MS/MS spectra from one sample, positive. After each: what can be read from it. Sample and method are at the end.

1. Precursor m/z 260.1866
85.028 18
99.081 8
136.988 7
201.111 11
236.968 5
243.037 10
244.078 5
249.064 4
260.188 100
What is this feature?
The ion is C13H26NO4+. Confidence 0.95. It comes off at 156 s.
Assigned peaks: 260.188 precursor; 201.111 C10H17O4+ loss of C3H9N; 99.081 C6H11O+; 85.028 C4H5O2+

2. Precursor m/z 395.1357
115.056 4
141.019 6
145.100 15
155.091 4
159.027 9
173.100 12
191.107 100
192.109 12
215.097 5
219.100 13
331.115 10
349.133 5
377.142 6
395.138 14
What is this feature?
The ion is C19H23O9+. Confidence 0.92. It comes off at 167 s.
Possible structures for C19H24O10 [M+H-H2O]+ (probability): CC(Cc1ccc(C(C)C(=O)OC2OC(C(=O)O)C(O)C(O)C2O)cc1)C(=O)O (0.30); not listed (0.70)
Assigned peaks: 395.138 precursor; 331.115 C18H19O6+ loss of CH2O2 + H2O; 219.100 C13H15O3+; 191.107 C12H15O2+; 159.027 C6H7O5+; 145.100 C11H13+; 141.019 C6H5O4+; 115.056 C9H7+

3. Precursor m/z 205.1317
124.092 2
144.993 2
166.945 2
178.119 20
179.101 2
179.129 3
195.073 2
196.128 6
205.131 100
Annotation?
The ion is C10H18N2NaO+. Confidence 0.94. It comes off at 181 s.
Assigned peaks: 205.131 precursor; 178.119 C9H17NNaO+ loss of HCN

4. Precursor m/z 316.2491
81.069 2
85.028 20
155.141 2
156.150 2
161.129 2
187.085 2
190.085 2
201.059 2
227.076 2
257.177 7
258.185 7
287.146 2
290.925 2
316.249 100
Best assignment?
The ion is C17H34NO4+. Class: Fatty Acyls. Confidence 1.00. It comes off at 209 s.
Assigned peaks: 316.249 precursor; 257.177 C14H25O4+ loss of C3H9N; 85.028 C4H5O2+; 81.069 C6H9+

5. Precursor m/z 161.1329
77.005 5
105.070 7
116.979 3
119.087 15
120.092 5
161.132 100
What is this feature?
The ion is C12H17+. Confidence 0.90. It comes off at 243 s.
Assigned peaks: 161.132 precursor; 119.087 C9H11+ loss of C3H6; 105.070 C8H9+ loss of C4H8

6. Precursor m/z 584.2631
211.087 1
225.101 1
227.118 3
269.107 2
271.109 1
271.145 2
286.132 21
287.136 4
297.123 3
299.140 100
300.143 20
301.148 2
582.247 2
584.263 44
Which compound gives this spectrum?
No confident match or formula. It comes off at 345 s.

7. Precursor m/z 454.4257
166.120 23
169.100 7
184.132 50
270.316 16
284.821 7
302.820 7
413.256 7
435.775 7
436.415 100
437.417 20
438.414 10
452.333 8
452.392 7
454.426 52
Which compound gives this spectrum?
The ion is C28H56NO3+. Confidence 0.90. It comes off at 352 s.
Assigned peaks: 454.426 precursor; 436.415 C28H54NO2+ loss of H2O; 270.316 C18H40N+; 184.132 C10H18NO2+

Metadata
Sample origin: Homo sapiens
MS platform: maXis
Preparation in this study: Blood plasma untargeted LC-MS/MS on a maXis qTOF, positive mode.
Clinical group: before antibiotics
Treatment: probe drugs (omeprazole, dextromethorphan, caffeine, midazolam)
Time: 005 min after dosing
Material: blood plasma
Data set: INN - Drug Metabolism Blood
MassIVE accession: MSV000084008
